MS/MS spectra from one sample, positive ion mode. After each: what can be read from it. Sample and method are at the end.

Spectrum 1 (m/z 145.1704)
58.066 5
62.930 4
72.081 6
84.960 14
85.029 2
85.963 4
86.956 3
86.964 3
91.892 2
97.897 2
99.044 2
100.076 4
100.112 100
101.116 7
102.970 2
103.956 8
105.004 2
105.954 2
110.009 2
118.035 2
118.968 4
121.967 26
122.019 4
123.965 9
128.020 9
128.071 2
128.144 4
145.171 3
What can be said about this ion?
Likely formula C8H20N2 ([M+H]+, ion C8H21N2+). (p = 0.91). RT = 5 s.
Peak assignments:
- 58.066 C3H8N+ (C5H13N lost)
- 72.081 C4H10N+ (C4H11N lost)
- 100.112 C6H14N+ (C2H7N lost)
- 145.171 precursor
Candidates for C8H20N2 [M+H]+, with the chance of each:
- N,N'-diethylbutane-1,4-diamine, CCNCCCCNCC: 32%
- something else: 68%

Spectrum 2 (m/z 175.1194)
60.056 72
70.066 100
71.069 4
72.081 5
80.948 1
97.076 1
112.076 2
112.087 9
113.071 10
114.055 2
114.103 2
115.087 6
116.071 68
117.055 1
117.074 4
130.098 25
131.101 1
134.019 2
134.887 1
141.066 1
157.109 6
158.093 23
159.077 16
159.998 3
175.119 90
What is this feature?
[M+H]+ of Arginine (C6H14N4O2); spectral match. N=C(N)NCCCC(N)C(=O)O. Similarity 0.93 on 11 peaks. RT = 15 s.
Peak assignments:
- 70.066 C4H8N+ (C2H7N3O2 lost)
- 72.081 C4H10N+ (C2H5N3O2 lost)
- 112.087 C5H10N3+ (CH5NO2 lost)
- 113.071 C5H9N2O+ (CH6N2O lost)
- 114.103 C5H12N3+ (CH3NO2 lost)
- 115.087 C5H11N2O+ (CH4N2O lost)
- 116.071 C5H10NO2+ (CH5N3 lost)
- 130.098 C5H12N3O+ (CH3NO lost)
- 157.109 C6H13N4O+ (H2O lost)
- 158.093 C6H12N3O2+ (NH3 lost)
- 175.119 precursor

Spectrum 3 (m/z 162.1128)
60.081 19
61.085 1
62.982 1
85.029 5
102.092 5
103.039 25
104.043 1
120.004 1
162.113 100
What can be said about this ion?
Ion formula C7H16NO3+; adduct and structure open. (p = 1.00). RT = 16 s.
Peak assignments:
- 60.081 C3H10N+ (C4H6O3 lost)
- 85.029 C4H5O2+ (C3H11NO lost)
- 102.092 C5H12NO+ (C2H4O2 lost)
- 103.039 C4H7O3+ (C3H9N lost)
- 162.113 precursor

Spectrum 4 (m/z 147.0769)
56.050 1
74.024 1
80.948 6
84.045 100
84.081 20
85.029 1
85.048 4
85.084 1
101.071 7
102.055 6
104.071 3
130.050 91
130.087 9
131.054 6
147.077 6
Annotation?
Glutamine, C5H10N2O3, [M+H]+, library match (level 2). SMILES N=C(O)CCC(N)C(=O)O. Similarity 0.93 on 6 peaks. RT = 16 s.
Peak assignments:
- 56.050 C3H6N+ (C2H5NO3 lost)
- 84.045 C4H6NO+ (CH5NO2 lost)
- 85.029 C4H5O2+ (CH6N2O lost)
- 101.071 C4H9N2O+ (CH2O2 lost)
- 102.055 C4H8NO2+ (CH3NO lost)
- 130.050 C5H8NO3+ (NH3 lost)
- 147.077 precursor

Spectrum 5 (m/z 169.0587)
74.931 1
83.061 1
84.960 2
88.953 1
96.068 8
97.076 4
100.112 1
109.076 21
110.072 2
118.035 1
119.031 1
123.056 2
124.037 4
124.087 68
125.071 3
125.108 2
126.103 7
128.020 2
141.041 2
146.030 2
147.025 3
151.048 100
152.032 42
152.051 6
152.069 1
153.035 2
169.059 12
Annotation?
C5H10N2O3, seen as [M+Na]+; assigned to Glutamine, NC(=O)CCC(N)C(=O)O. (p = 0.94). RT = 16 s.
Peak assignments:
- 124.037 C4H7NNaO2+ (CH3NO lost)
- 151.048 C5H8N2NaO2+ (H2O lost)
- 152.032 C5H7NNaO3+ (NH3 lost)
- 169.059 precursor
Candidates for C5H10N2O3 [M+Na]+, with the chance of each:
- Glutamine, NC(=O)CCC(N)C(=O)O: 94%
- something else: 6%

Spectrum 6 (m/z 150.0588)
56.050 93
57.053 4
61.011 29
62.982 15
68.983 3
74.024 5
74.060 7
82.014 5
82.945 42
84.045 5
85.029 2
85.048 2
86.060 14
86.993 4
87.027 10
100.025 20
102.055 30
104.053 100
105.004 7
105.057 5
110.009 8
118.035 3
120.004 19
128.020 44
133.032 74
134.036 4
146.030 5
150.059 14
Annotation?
C5H11NO2S, [M+H]+: Methionine or an isomer (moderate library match). CSCCC(N)C(=O)O. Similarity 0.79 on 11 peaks. RT = 18 s.
Peak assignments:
- 56.050 C3H6N+ (C2H6O2S lost)
- 61.011 C2H5S+ (C3H7NO2 lost)
- 74.024 C2H4NO2+ (C3H8S lost)
- 74.060 C3H8NO+ (C2H4OS lost)
- 84.045 C4H6NO+ (CH6OS lost)
- 85.029 C4H5O2+ (CH7NS lost)
- 87.027 C4H7S+ (CH5NO2 lost)
- 102.055 C4H8NO2+ (CH4S lost)
- 104.053 C4H10NS+ (CH2O2 lost)
- 133.032 C5H9O2S+ (NH3 lost)
- 150.059 precursor

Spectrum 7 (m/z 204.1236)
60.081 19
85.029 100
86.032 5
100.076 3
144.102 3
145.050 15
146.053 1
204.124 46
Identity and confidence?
Putatively Acetylcarnitine (C9H18NO4, [M]+): CC(=O)OC(CC(=O)O)C[N+](C)(C)C A positional isomer or stereoisomer could give the same spectrum. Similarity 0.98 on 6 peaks. RT = 20 s.
Peak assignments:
- 60.081 C3H10N+ protonated trimethylamine
- 85.029 C4H5O2+ acylcarnitine marker
- 144.102 C7H14NO2+ (C2H4O2 lost)
- 145.050 C6H9O4+ (C3H9N lost)
- 204.124 precursor

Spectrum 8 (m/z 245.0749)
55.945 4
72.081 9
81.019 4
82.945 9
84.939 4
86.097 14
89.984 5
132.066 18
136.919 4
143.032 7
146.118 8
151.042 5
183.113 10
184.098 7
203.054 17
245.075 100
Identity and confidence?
Likely formula C7H14N2O6 ([M+Na]+, ion C7H14N2NaO6+). Class: Organooxygen compounds. This ion alone may not settle the call. (p = 0.90). RT = 27 s.
Peak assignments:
- 72.081 C4H10N+ (C3H4NNaO6 lost)
- 81.019 CH5O4+ (C6H9N2NaO2 lost)
- 86.097 C5H12N+ (C2H2NNaO6 lost)
- 132.066 C5H10NO3+ (C2H4NNaO3 lost)
- 143.032 C4H8NaO4+ (C3H6N2O2 lost)
- 203.054 C6H12NaO6+ (CH2N2 lost)
- 245.075 precursor

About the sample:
Organism: Homo sapiens
Mass spectrometer: Q Exactive
Material: serum
Title: U19 T1000 Serum Untargeted Metabolomics
